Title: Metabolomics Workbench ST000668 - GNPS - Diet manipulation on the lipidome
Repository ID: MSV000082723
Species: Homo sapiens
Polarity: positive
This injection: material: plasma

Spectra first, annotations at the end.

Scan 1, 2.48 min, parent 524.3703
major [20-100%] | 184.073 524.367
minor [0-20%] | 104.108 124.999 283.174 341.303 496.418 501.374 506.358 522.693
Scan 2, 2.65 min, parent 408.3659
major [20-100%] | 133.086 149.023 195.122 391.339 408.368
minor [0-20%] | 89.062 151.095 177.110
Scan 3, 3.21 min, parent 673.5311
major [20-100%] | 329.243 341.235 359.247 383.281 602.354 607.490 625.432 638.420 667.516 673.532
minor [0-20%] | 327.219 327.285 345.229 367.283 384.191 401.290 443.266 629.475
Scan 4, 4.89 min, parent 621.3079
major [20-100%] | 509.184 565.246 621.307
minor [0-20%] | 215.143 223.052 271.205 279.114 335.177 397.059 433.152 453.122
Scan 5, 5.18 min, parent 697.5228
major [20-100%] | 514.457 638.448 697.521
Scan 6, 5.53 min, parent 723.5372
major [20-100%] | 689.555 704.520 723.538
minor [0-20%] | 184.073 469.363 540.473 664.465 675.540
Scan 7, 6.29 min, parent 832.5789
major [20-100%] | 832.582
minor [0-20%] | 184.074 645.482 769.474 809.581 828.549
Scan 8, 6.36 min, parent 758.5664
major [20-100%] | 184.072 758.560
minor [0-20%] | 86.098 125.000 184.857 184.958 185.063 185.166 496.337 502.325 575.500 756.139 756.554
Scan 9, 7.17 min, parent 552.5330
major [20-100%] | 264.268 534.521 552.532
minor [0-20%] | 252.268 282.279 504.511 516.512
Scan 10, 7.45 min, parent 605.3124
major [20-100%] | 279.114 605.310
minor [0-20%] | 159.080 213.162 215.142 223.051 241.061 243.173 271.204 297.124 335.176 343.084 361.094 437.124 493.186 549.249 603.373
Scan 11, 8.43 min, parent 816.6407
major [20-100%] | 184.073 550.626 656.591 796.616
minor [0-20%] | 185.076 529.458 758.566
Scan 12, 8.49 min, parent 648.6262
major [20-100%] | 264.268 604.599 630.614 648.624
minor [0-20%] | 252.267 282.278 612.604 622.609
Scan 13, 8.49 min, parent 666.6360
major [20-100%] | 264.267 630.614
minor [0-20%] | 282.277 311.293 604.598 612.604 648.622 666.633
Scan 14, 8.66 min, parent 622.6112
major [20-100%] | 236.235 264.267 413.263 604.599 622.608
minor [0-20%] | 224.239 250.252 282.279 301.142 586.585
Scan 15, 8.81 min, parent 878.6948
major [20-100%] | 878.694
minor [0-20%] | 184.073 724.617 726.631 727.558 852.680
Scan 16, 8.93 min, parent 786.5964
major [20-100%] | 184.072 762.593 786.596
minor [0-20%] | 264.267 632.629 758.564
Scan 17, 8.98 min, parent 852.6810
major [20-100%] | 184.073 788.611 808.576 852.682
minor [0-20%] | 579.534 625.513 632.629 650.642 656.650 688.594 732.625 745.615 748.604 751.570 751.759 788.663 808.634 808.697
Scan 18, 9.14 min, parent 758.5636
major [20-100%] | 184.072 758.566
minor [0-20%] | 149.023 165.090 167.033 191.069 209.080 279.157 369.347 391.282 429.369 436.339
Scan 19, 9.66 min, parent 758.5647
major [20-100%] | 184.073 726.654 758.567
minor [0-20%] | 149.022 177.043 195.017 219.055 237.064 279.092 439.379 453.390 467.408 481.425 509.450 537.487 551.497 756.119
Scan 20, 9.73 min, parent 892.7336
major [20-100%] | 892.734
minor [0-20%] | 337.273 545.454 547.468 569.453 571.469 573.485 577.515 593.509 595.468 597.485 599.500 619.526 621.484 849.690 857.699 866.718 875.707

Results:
1 (524.3703): [M+H]+ of LPC 18:0, C26H54NO7P (rule-based lipid annotation). Branching and the place of the chain on the backbone are not determined.
Annotated peaks: 524.367 C26H55NO7P+ precursor; 506.358 C26H53NO6P+ (loss of H2O); 341.303 C21H41O3+ (loss of C5H14NO4P); 184.073 C5H15NO4P+; 124.999 C2H6O4P+; 104.108 C5H14NO+
2 (408.3659): Likely formula C22H46O5 ([M+NH4]+, ion C22H50NO5+). Likely class: Organooxygen compounds.
Annotated peaks: 408.368 C22H50NO5+ precursor; 391.339 C22H47O5+ (loss of NH3); 195.122 C8H19O5+
Possible structures for C22H46O5 [M+NH4]+ (probability): 2-[2-[2-(2-tetradecoxyethoxy)ethoxy]ethoxy]ethanol, CCCCCCCCCCCCCCOCCOCCOCCOCCO (0.50); other (0.50)
3 (673.5311): Unassigned.
4 (621.3079): Likely formula C33H50O7P2 ([M+H]+, ion C33H51O7P2+).
Annotated peaks: 621.307 C33H51O7P2+ precursor; 565.246 C29H43O7P2+ (loss of C4H8); 509.184 C25H35O7P2+ (loss of C8H16); 453.122 C21H27O7P2+ (loss of C12H24); 433.152 C19H31O7P2+ (loss of C14H20); 397.059 C17H19O7P2+; 279.114 C15H20O3P+; 271.205 C19H27O+; 223.052 C11H12O3P+; 215.143 C15H19O+
Possible structures for C33H50O7P2 [M+H]+ (probability): CC(C)(C)c1ccc(OP2OCC3(CO2)COP(=O)(Oc2ccc(C(C)(C)C)cc2C(C)(C)C)OC3)c(C(C)(C)C)c1 (0.30); CC(C)(C)c1ccc(OP2(=O)OCC3(CO2)COP(=O)(c2ccc(C(C)(C)C)cc2C(C)(C)C)OC3)c(C(C)(C)C)c1 (in silico) (0.04); other (0.66)
5 (697.5228): Lipid SM 32:1;O2 (C37H75N2O6P, [M+Na]+); chains and positions are not fixed.
Annotated peaks: 697.521 C37H75N2NaO6P+ precursor; 638.448 C34H66NNaO6P+ (loss of C3H9N); 514.457 C32H61NNaO2+ (loss of C5H14NO4P)
6 (723.5372): Lipid SM 34:2;O2 (C39H77N2O6P, [M+Na]+); chains and positions are not fixed.
Annotated peaks: 723.538 C39H77N2NaO6P+ precursor; 664.465 C36H68NNaO6P+ (loss of C3H9N)
7 (832.5789): PC 40:7, C48H82NO8P, [M+H]+; phosphatidylcholine by its class-specific fragments.
Annotated peaks: 832.582 C48H83NO8P+ precursor; 645.482 C36H70O7P+ (loss of C12H13NO); 184.074 C5H15NO4P+
8 (758.5664): PC 34:2, C42H80NO8P, [M+H]+; phosphatidylcholine by its class-specific fragments.
Annotated peaks: 758.560 C42H81NO8P+ precursor; 575.500 C37H67O4+ (loss of C5H14NO4P); 502.325 C26H49NO6P+; 496.337 C24H51NO7P+; 184.072 C5H15NO4P+; 125.000 C2H6O4P+
9 (552.5330): ceramide; Cer 18:1;O2/17:0; C35H69NO3; [M+H]+.
Annotated peaks: 552.532 C35H70NO3+ precursor; 534.521 C35H68NO2+ (loss of H2O); 516.512 C35H66NO+ (loss of 2 H2O); 504.511 C34H66NO+ (loss of CH4O2); 282.279 C18H36NO+; 264.268 C18H34N+; 252.268 C17H34N+
10 (605.3124): Neutral formula C33H50O6P2 ([M+H]+); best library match Bis (2,4-di-tert-butylphenyl) pentaerythritol diphosphite, SMILES CC(C)(C)c1ccc(OP2OCC3(CO2)COP(Oc2ccc(C(C)(C)C)cc2C(C)(C)C)OC3)c(C(C)(C)C)c1.
Annotated peaks: 605.310 C33H51O6P2+ precursor; 279.114 C15H20O3P+; 271.204 C19H27O+; 243.173 C17H23O+; 223.051 C11H12O3P+; 215.142 C15H19O+; 213.162 C16H21+; 159.080 C11H11O+
11 (816.6407): Lipid: PC 38:1 (C46H90NO8P, [M+H]+). Only the total of carbons and double bonds is known.
Annotated peaks: 758.566 C42H81NO8P+ (loss of C4H10); 550.626 C38H80N+; 184.073 C5H15NO4P+
12 (648.6262): Head-group and chain ions give ceramide: Cer 18:1;O2/24:1, C42H81NO3, [M+H]+. Double-bond positions are not determined. Possibly an in-source product of 13.
Annotated peaks: 648.624 C42H82NO3+ precursor; 630.614 C42H80NO2+ (loss of H2O); 622.609 C40H80NO3+ (loss of C2H2); 612.604 C42H78NO+ (loss of 2 H2O); 604.599 C40H78NO2+ (loss of C2H4O); 282.278 C18H36NO+; 264.268 C18H34N+; 252.267 C17H34N+
13 (666.6360): The ion is C42H84NO4+.
Annotated peaks: 666.633 C42H84NO4+ precursor; 630.614 C42H80NO2+ (loss of 2 H2O); 604.598 C40H78NO2+ (loss of C2H6O2); 311.293 C20H39O2+; 282.277 C18H36NO+; 264.267 C18H34N+
14 (622.6112): [M+H]+ of Cer 40:1;O2, C40H79NO3 (rule-based lipid annotation). Sum composition; the individual chains are not resolved.
Annotated peaks: 622.608 C40H80NO3+ precursor; 604.599 C40H78NO2+ (loss of H2O); 282.279 C18H36NO+; 264.267 C18H34N+; 250.252 C17H32N+; 236.235 C16H30N+
15 (878.6948): ether phosphatidylcholine; PC O-44:5; C52H96NO7P; [M+H]+.
Annotated peaks: 878.694 C52H97NO7P+ precursor; 852.680 C50H95NO7P+ (loss of C2H2); 727.558 C42H80O7P+ (loss of C10H17N); 724.617 C40H87NO7P+ (loss of C12H10); 184.073 C5H15NO4P+
16 (786.5964): PC 36:2, C44H84NO8P, [M+H]+; phosphatidylcholine by its class-specific fragments.
Annotated peaks: 786.596 C44H85NO8P+ precursor; 758.564 C42H81NO8P+ (loss of C2H4); 264.267 C18H34N+; 184.072 C5H15NO4P+
17 (852.6810): Level 3: PC O-42:4 | C50H94NO7P | [M+H]+. Sum composition; the individual chains are not resolved.
Annotated peaks: 852.682 C50H95NO7P+ precursor; 808.697 C49H95NO5P+ (loss of CO2); 788.663 C49H91NO4P+ (loss of CH2O2 + H2O); 788.611 C48H85O6P+•; 650.642 C42H84NO3+; 625.513 C34H74O7P+; 579.534 C37H71O4+; 184.073 C5H15NO4P+
18 (758.5636): [M+H]+ of PC 34:2, C42H80NO8P (rule-based lipid annotation).
Annotated peaks: 758.566 C42H81NO8P+ precursor; 436.339 C26H46NO4+; 429.369 C29H49O2+; 391.282 C24H39O4+; 279.157 C16H23O4+; 209.080 C11H13O4+; 191.069 C11H11O3+; 184.072 C5H15NO4P+; 167.033 C8H7O4+; 165.090 C10H13O2+; 149.023 C8H5O3+
19 (758.5647): [M+H]+ of PC 34:2, C42H80NO8P (rule-based lipid annotation). Sum composition; the individual chains are not resolved.
Annotated peaks: 758.567 C42H81NO8P+ precursor; 537.487 C34H65O4+; 481.425 C30H57O4+; 467.408 C29H55O4+; 453.390 C28H53O4+; 439.379 C27H51O4+; 184.073 C5H15NO4P+; 149.022 C8H5O3+
20 (892.7336): The ion is C57H98NO6+. Likely class: Glycerolipids.
Annotated peaks: 892.734 C57H98NO6+ precursor; 875.707 C57H95O6+ (loss of NH3); 866.718 C55H96NO6+ (loss of C2H2); 857.699 C57H93O5+ (loss of H2O + NH3); 849.690 C55H93O6+ (loss of C2H5N); 621.484 C41H65O4+; 619.526 C39H71O5+; 599.500 C39H67O4+; 597.485 C39H65O4+; 595.468 C39H63O4+; 593.509 C37H69O5+; 577.515 C37H69O4+; 573.485 C37H65O4+; 571.469 C37H63O4+; 569.453 C37H61O4+; 547.468 C35H63O4+; 545.454 C35H61O4+; 337.273 C21H37O3+
